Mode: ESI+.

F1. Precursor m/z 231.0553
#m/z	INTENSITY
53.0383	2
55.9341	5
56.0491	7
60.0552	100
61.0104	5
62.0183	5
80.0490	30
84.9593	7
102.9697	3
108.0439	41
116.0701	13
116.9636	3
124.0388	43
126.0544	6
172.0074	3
C7H11N4O3S+; most likely C7H10N4O3S as [M+H]+. No structure assigned. Estimated probability 1.00. RT 67 s.
Possible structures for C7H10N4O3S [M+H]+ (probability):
- N=C(N)NS(=O)(=O)c1ccc(N)cc1O (in silico) (12%)
- not listed (88%)
Assigned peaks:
- 56.0491 C3H6N+
- 61.0104 C2H5S+
- 80.0490 C5H6N+
- 108.0439 C6H6NO+
- 116.0701 C5H10NO2+
- 124.0388 C6H6NO2+
- 126.0544 C6H8NO2+

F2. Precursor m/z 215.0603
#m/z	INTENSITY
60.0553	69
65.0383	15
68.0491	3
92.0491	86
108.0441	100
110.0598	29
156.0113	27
Neutral formula C7H10N4O2S ([M+H]+); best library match sulfaguanidine, SMILES c1cc(N)ccc1S(=O)(=O)N=C(N)N. A positional isomer or stereoisomer could give the same spectrum. RT 74 s.
Assigned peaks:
- 65.0383 C5H5+
- 68.0491 C4H6N+
- 92.0491 C6H6N+ from *c1ccc(N)cc1
- 108.0441 C6H6NO+
- 110.0598 C6H8NO+
- 156.0113 C6H6NO2S+ from *S(=O)(=O)c1ccc(N)cc1

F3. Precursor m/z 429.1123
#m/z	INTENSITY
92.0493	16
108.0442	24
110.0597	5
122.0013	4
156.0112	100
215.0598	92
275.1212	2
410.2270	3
Ion formula C14H21N8O4S2+; adduct and structure open. Likely class: Benzene and substituted derivatives. Estimated probability 0.98. RT 75 s.
Assigned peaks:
- 92.0493 C6H6N+
- 108.0442 C6H6NO+
- 110.0597 C6H8NO+
- 156.0112 C6H6NO2S+
- 215.0598 C7H11N4O2S+

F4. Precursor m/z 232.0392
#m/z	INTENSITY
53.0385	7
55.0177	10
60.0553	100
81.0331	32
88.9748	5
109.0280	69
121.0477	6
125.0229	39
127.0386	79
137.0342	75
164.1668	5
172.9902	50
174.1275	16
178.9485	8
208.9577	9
C7H10N3O4S+; most likely C7H9N3O4S as [M+H]+. No structure assigned. Estimated probability 0.99. RT 76 s.
Possible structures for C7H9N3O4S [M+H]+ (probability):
- N=C(N)NS(=O)(=O)c1ccc(O)c(O)c1 (in silico) (10%)
- not listed (90%)
Assigned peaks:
- 53.0385 C4H5+
- 55.0177 C3H3O+
- 81.0331 C5H5O+
- 109.0280 C6H5O2+
- 125.0229 C6H5O3+
- 127.0386 C6H7O3+
- 137.0342 C6H5N2O2+ (CH5NO2S lost)
- 172.9902 C6H5O4S+ (CH5N3 lost)

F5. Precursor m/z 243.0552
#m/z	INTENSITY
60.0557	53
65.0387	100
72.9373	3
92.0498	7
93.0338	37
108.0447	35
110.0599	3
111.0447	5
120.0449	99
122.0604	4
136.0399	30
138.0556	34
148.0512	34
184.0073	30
C8H11N4O3S+; most likely C8H10N4O3S as [M+H]+. No structure assigned. Likely class: Benzene and substituted derivatives. Estimated probability 1.00. RT 96 s.
Assigned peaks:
- 65.0387 C5H5+
- 92.0498 C6H6N+
- 93.0338 C6H5O+
- 108.0447 C6H6NO+
- 111.0447 C6H7O2+
- 120.0449 C7H6NO+
- 136.0399 C7H6NO2+
- 138.0556 C7H8NO2+
- 148.0512 C7H6N3O+ (CH5NO2S lost)

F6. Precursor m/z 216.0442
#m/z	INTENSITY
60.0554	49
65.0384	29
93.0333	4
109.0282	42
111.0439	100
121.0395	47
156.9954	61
C7H10N3O3S+; most likely C7H9N3O3S as [M+H]+. No structure assigned. Estimated probability 0.87. RT 97 s.
Possible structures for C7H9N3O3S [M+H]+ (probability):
- Sulfacarbamide, NC(=O)NS(=O)(=O)c1ccc(N)cc1 (21%)
- not listed (79%)
Assigned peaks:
- 65.0384 C5H5+
- 93.0333 C6H5O+
- 109.0282 C6H5O2+
- 111.0439 C6H7O2+
- 121.0395 C6H5N2O+ (CH5NO2S lost)
- 156.9954 C6H5O3S+ (CH5N3 lost)

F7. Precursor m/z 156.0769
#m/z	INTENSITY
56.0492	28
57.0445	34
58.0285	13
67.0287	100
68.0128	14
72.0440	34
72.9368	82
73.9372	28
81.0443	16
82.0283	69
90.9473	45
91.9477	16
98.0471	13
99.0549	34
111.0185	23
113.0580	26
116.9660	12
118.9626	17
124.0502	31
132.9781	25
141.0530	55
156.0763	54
C6H10N3O2+; most likely C6H9N3O2 as [M+H]+. No structure assigned. Estimated probability 0.90. RT 142 s.
Possible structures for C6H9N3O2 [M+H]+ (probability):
- 4-Amino-2,6-dimethoxypyrimidine, COc1cc(N)nc(OC)n1 (26%)
- 4-amino-6-methoxy-1-methylpyrimidin-2-one, COc1cc(N)nc(=O)n1C (7%)
- 6-amino-2-methoxy-3-methylpyrimidin-4-one, COc1nc(N)cc(=O)n1C (5%)
- not listed (62%)
Assigned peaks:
- 56.0492 C3H6N+
- 57.0445 C2H5N2+ (C4H5NO2 lost)
- 58.0285 C2H4NO+ (C4H6N2O lost)
- 67.0287 C3H3N2+ (C3H7NO2 lost)
- 68.0128 C3H2NO+ (C3H8N2O lost)
- 72.0440 C3H6NO+ (C3H4N2O lost)
- 81.0443 C4H5N2+ (C2H5NO2 lost)
- 82.0283 C4H4NO+ (C2H6N2O lost)
- 99.0549 C4H7N2O+ (C2H3NO lost)
- 111.0185 C4H3N2O2+ (C2H7N lost)
- 124.0502 C5H6N3O+ (CH4O lost)
- 141.0530 C5H7N3O2+•
- 156.0763 C6H10N3O2+ precursor

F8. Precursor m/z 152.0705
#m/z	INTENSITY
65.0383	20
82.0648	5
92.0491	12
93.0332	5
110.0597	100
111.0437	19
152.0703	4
C8H9NO2, seen as [M+H]+. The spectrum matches Acetaminophen, CC(=O)Nc1ccc(O)cc1 (MSI level 2). Ambiguous: 2-Acetamidophenol (CC(=O)Nc1ccccc1O) fits too. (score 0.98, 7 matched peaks). RT 146 s.
Assigned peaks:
- 65.0383 C5H5+ (C3H5NO2 lost)
- 82.0648 C5H8N+ (C3H2O2 lost)
- 92.0491 C6H6N+ (C2H4O2 lost)
- 93.0332 C6H5O+ (C2H5NO lost)
- 110.0597 C6H8NO+ (C2H2O lost)
- 111.0437 C6H7O2+ (C2H3N lost)
- 152.0703 C8H10NO2+ precursor

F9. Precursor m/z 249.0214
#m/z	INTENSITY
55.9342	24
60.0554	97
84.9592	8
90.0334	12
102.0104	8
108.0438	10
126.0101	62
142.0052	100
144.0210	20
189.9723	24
C7H10ClN4O2S+; most likely C7H9ClN4O2S as [M+H]+. No structure assigned. Likely class: Benzene and substituted derivatives. Estimated probability 0.99. RT 189 s.
Possible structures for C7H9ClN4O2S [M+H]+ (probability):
- N=C(N)NS(=O)(=O)c1ccc(N)c(Cl)c1 (in silico) (21%)
- not listed (79%)
Assigned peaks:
- 90.0334 C6H4N+
- 102.0104 C4H5ClN+
- 108.0438 C6H6NO+
- 126.0101 C6H5ClN+
- 142.0052 C6H5ClNO+
- 144.0210 C6H7ClNO+
- 189.9723 C6H5ClNO2S+ (CH5N3 lost)

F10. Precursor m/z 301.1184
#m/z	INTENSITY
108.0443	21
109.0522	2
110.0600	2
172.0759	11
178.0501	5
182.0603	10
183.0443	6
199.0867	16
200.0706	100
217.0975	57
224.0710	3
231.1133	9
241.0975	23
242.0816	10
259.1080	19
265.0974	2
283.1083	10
C16H17N2O4+; most likely C16H16N2O4 as [M+H]+. No structure assigned. Estimated probability 0.96. RT 215 s.
Possible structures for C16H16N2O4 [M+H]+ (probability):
- CC(=O)Nc1ccc(O)c(-c2cc(NC(C)=O)ccc2O)c1 (50%)
- CC(=O)Nc1cc(-c2ccc(O)c(NC(C)=O)c2)ccc1O (10%)
- CC(=O)c1ccc(O)c(-c2cc(C(C)=O)c(N)c(N)c2O)c1 (4%)
- not listed (36%)
Assigned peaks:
- 108.0443 C6H6NO+
- 172.0759 C11H10NO+
- 178.0501 C9H8NO3+
- 182.0603 C12H8NO+
- 183.0443 C12H7O2+
- 199.0867 C12H11N2O+
- 200.0706 C12H10NO2+
- 217.0975 C12H13N2O2+ (C4H4O2 lost)
- 231.1133 C13H15N2O2+ (C3H2O2 lost)
- 241.0975 C14H13N2O2+ (C2H4O2 lost)
- 242.0816 C14H12NO3+ (C2H5NO lost)
- 259.1080 C14H15N2O3+ (C2H2O lost)
- 283.1083 C16H15N2O3+ (H2O lost)

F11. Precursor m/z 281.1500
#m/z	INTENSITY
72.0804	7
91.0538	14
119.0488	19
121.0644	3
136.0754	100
Level 2: Tyrosyl-Valine | C14H20N2O4 | [M+H]+ | C(C)(C)C(NC(=O)C(N)Cc1ccc(O)cc1)C(=O)O. RT 218 s.
Assigned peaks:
- 72.0804 C4H10N+ valine immonium
- 91.0538 C7H7+ benzyl/tropylium
- 119.0488 C8H7O+
- 121.0644 C8H9O+
- 136.0754 C8H10NO+ tyrosine immonium

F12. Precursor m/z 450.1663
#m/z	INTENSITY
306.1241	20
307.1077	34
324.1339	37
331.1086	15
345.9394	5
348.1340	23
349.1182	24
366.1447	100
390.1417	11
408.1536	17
C24H24N3O6+; most likely C24H23N3O6 as [M+H]+. No structure assigned. Likely class: Benzene and substituted derivatives. Estimated probability 0.91. RT 249 s.
Possible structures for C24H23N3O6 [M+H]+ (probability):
- CC(=O)Nc1ccc(O)c(-c2cc(NC(C)=O)cc(-c3cc(NC(C)=O)ccc3O)c2O)c1 (10%)
- not listed (90%)
Assigned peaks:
- 307.1077 C18H15N2O3+
- 324.1339 C18H18N3O3+
- 331.1086 C20H15N2O3+
- 348.1340 C20H18N3O3+
- 349.1182 C20H17N2O4+
- 366.1447 C20H20N3O4+ (C4H4O2 lost)
- 390.1417 C22H20N3O4+ (C2H4O2 lost)
- 408.1536 C22H22N3O5+ (C2H2O lost)

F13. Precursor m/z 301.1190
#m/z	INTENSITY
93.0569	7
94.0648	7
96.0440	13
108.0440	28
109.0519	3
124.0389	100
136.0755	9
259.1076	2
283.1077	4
C16H17N2O4+; most likely C16H16N2O4 as [M+H]+. No structure assigned. Likely class: Benzene and substituted derivatives. Estimated probability 0.96. RT 268 s.
Possible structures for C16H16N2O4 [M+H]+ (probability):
- N-[4-(5-acetamido-2-hydroxyphenoxy)phenyl]acetamide, CC(=O)Nc1ccc(Oc2cc(NC(C)=O)ccc2O)cc1 (17%)
- N-[4-(4-acetamido-2-hydroxyphenoxy)phenyl]acetamide, CC(=O)Nc1ccc(Oc2ccc(NC(C)=O)cc2O)cc1 (13%)
- CC(=O)Nc1ccc(Oc2ccc(NC(C)=O)c(O)c2)cc1 (in silico) (3%)
- not listed (67%)
Assigned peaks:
- 94.0648 C6H8N+
- 96.0440 C5H6NO+
- 108.0440 C6H6NO+
- 124.0389 C6H6NO2+
- 136.0755 C8H10NO+

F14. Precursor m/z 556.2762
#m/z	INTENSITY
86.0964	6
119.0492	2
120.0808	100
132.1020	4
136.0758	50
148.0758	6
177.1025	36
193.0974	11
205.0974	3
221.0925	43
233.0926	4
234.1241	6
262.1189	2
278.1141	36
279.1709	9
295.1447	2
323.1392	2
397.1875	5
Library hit: Leu-enkephalin; C28H37N5O7; [M+H]+; CC(C)CC(NC(=O)C(Cc1ccccc1)NC(=O)CNC(=O)CNC(=O)C(N)Cc1ccc(O)cc1)C(=O)O. Isomers are not excluded. Class: Organic acids and derivatives > Carboxylic acids and derivatives. RT 319 s.
Assigned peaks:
- 86.0964 C5H12N+
- 120.0808 C8H10N+
- 132.1020 C6H14NO2+
- 136.0758 C8H10NO+
- 148.0758 C9H10NO+
- 177.1025 C10H13N2O+
- 193.0974 C10H13N2O2+
- 205.0974 C11H13N2O2+
- 221.0925 C11H13N2O3+
- 233.0926 C12H13N2O3+
- 234.1241 C12H16N3O2+
- 262.1189 C13H16N3O3+
- 279.1709 C15H23N2O3+
- 295.1447 C18H19N2O2+
- 323.1392 C19H19N2O3+

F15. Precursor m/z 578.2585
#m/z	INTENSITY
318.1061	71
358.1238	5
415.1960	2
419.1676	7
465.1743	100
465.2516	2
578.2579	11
Leu-enkephalin, CC(C)CC(NC(=O)C(Cc1ccccc1)NC(=O)CNC(=O)CNC(=O)C(N)Cc1ccc(O)cc1)C(=O)O or a close isomer (C28H37N5O7, [M+Na]+). Likely class: Polypeptides. Another ion of the same compound would help confirm this. Estimated probability 0.93. RT 319 s.

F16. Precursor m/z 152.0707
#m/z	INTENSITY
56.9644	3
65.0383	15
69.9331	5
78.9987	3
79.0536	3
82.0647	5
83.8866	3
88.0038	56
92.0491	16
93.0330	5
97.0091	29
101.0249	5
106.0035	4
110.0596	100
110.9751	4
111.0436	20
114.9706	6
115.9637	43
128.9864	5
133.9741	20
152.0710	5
C8H9NO2, seen as [M+H]+; assigned to Acetaminophen, CC(=O)Nc1ccc(O)cc1. Estimated probability 0.91. RT 340 s.
Possible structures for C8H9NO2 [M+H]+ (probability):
- Acetaminophen, CC(=O)Nc1ccc(O)cc1 (91%)
- not listed (9%)
Assigned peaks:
- 65.0383 C5H5+ (C3H5NO2 lost)
- 82.0647 C5H8N+ (C3H2O2 lost)
- 92.0491 C6H6N+ (C2H4O2 lost)
- 93.0330 C6H5O+ from *c1ccc(O)cc1
- 110.0596 C6H8NO+ (C2H2O lost)
- 111.0436 C6H7O2+ (C2H3N lost)
- 152.0710 C8H10NO2+ precursor

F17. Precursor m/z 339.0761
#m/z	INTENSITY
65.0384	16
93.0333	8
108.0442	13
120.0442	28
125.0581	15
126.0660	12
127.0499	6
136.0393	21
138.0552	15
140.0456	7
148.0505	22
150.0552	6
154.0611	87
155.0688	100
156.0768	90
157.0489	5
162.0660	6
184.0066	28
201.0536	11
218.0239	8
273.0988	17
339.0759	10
C13H15N4O5S+; most likely C13H14N4O5S as [M+H]+. No structure assigned. Estimated probability 1.00. RT 361 s.
Possible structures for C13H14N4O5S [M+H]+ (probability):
- COc1cc(NS(=O)(=O)c2ccc(NC=O)cc2)nc(OC)n1 (49%)
- COc1cc(OC)nc(NS(=O)(=O)c2ccc(NC=O)cc2)n1 (in silico) (6%)
- not listed (45%)
Assigned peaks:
- 65.0384 C5H5+
- 93.0333 C6H5O+
- 108.0442 C6H6NO+
- 120.0442 C7H6NO+
- 125.0581 C5H7N3O+•
- 126.0660 C5H8N3O+
- 127.0499 C5H7N2O2+
- 136.0393 C7H6NO2+
- 138.0552 C7H8NO2+
- 140.0456 C5H6N3O2+
- 148.0505 C7H6N3O+
- 154.0611 C6H8N3O2+
- 156.0768 C6H10N3O2+
- 157.0489 C7H9O4+
- 162.0660 C8H8N3O+
- 184.0066 C7H6NO3S+
- 273.0988 C13H13N4O3+ (H2O2S lost)
- 339.0759 C13H15N4O5S+ precursor

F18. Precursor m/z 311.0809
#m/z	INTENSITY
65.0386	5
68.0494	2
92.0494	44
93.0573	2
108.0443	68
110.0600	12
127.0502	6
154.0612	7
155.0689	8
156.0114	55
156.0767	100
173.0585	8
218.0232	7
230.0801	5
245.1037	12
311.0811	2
Neutral formula C12H14N4O4S ([M+H]+); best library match Sulfadimethoxine, SMILES COc1cc(NS(=O)(=O)c2ccc(N)cc2)nc(OC)n1. Ambiguous: Sulfadoxine (COc1ncnc(NS(=O)(=O)c2ccc(N)cc2)c1OC) fits too. RT 376 s.
Assigned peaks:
- 65.0386 C5H5+
- 68.0494 C4H6N+
- 92.0494 C6H6N+
- 108.0443 C6H6NO+
- 110.0600 C6H8NO+
- 127.0502 C5H7N2O2+
- 154.0612 C6H8N3O2+
- 156.0114 C6H6NO2S+
- 156.0767 C6H10N3O2+
- 218.0232 C6H8N3O4S+ (C6H7N lost)
- 245.1037 C12H13N4O2+ (H2O2S lost)
- 311.0811 C12H15N4O4S+ precursor

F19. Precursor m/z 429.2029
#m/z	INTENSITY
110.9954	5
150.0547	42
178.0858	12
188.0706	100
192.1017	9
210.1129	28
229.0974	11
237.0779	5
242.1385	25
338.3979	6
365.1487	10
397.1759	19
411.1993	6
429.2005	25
C23H29N2O6+; most likely C23H28N2O6 as [M+H]+. No structure assigned. Likely class: Indoles and derivatives. Estimated probability 0.97. RT 401 s.
Assigned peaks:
- 150.0547 C8H8NO2+
- 178.0858 C10H12NO2+
- 188.0706 C11H10NO2+
- 192.1017 C11H14NO2+
- 210.1129 C11H16NO3+
- 229.0974 C13H13N2O2+
- 242.1385 C12H20NO4+
- 365.1487 C21H21N2O4+ (C2H8O2 lost)
- 397.1759 C22H25N2O5+ (CH4O lost)
- 429.2005 C23H29N2O6+ precursor

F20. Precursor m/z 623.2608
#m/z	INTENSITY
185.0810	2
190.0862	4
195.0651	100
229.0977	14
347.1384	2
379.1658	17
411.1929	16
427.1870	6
C33H39N2O10+; most likely C33H38N2O10 as [M+H]+. No structure assigned. Estimated probability 0.96. RT 401 s.
Assigned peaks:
- 190.0862 C11H12NO2+
- 195.0651 C10H11O4+
- 229.0977 C13H13N2O2+

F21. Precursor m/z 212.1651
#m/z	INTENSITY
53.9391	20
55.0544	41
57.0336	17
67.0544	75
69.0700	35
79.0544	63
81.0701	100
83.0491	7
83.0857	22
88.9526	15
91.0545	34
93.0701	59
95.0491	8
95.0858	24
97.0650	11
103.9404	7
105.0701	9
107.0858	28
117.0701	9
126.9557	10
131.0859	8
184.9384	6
Ion formula C12H22NO2+; adduct and structure open. Estimated probability 1.00. RT 406 s.
Possible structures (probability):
- 12-amino-12-oxododecanoic acid, NC(=O)CCCCCCCCCCC(=O)O as [M+H-H2O]+ (in silico) (6%)
- azacyclotridecane-2,13-dione, O=C1CCCCCCCCCCC(=O)N1 as [M+H]+ (6%)
- not listed (88%)
Assigned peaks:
- 55.0544 C4H7+
- 57.0336 C3H5O+
- 67.0544 C5H7+
- 69.0700 C5H9+
- 79.0544 C6H7+
- 81.0701 C6H9+
- 83.0491 C5H7O+
- 83.0857 C6H11+
- 91.0545 C7H7+
- 93.0701 C7H9+
- 95.0491 C6H7O+
- 95.0858 C7H11+
- 97.0650 C6H9O+
- 105.0701 C8H9+
- 107.0858 C8H11+
- 117.0701 C9H9+ (C3H13NO2 lost)
- 131.0859 C10H11+ (C2H11NO2 lost)

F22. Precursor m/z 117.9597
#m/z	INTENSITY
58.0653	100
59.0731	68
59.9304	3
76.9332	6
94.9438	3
Unassigned. RT 419 s.

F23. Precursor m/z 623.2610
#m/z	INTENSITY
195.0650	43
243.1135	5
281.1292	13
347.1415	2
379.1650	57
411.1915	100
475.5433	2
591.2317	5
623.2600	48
C33H39N2O10+; most likely C33H38N2O10 as [M+H]+. No structure assigned. Likely class: Corynanthean-type alkaloids. Estimated probability 0.96. RT 438 s.
Possible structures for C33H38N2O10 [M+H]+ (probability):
- COC(=O)C1C2CC3c4[nH]c5cc(OC)c(O)cc5c4C=CN3CC2CC(OC(=O)c2cc(OC)c(OC)c(OC)c2)C1OC (in silico) (5%)
- COC(=O)C1C2CC3c4[nH]c5cc(OC)cc(O)c5c4C=CN3CC2CC(OC(=O)c2cc(OC)c(OC)c(OC)c2)C1OC (in silico) (3%)
- COC(=O)C1C2CC3c4[nH]c5c(O)c(OC)ccc5c4C=CN3CC2CC(OC(=O)c2cc(OC)c(OC)c(OC)c2)C1OC (in silico) (3%)
- not listed (89%)
Assigned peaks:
- 195.0650 C10H11O4+
- 243.1135 C14H15N2O2+
- 281.1292 C17H17N2O2+
- 379.1650 C22H23N2O4+
- 411.1915 C23H27N2O5+
- 591.2317 C32H35N2O9+ (CH4O lost)
- 623.2600 C33H39N2O10+ precursor

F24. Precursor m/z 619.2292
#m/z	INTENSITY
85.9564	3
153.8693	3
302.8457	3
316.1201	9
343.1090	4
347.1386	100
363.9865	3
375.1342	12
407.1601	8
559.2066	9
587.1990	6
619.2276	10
C33H35N2O10+; most likely C33H34N2O10 as [M+H]+. No structure assigned. Estimated probability 0.94. RT 463 s.
Assigned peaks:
- 343.1090 C21H15N2O3+
- 347.1386 C21H19N2O3+
- 375.1342 C22H19N2O4+
- 407.1601 C23H23N2O5+
- 559.2066 C31H31N2O8+ (C2H4O2 lost)
- 587.1990 C32H31N2O9+ (CH4O lost)
- 619.2276 C33H35N2O10+ precursor

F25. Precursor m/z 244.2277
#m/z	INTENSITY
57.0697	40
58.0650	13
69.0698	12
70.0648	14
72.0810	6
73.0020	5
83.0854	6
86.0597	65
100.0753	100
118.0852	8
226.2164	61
C14H30NO2+; most likely C14H29NO2 as [M+H]+. No structure assigned. Estimated probability 0.96. RT 467 s.
Assigned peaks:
- 57.0697 C4H9+
- 58.0650 C3H8N+
- 69.0698 C5H9+
- 70.0648 C4H8N+
- 72.0810 C4H10N+
- 83.0854 C6H11+
- 86.0597 C4H8NO+
- 100.0753 C5H10NO+
- 118.0852 C5H12NO2+
- 226.2164 C14H28NO+ (H2O lost)

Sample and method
Run type: standard
Method: Orbitrap ID-X, LC-MS/MS
Dataset: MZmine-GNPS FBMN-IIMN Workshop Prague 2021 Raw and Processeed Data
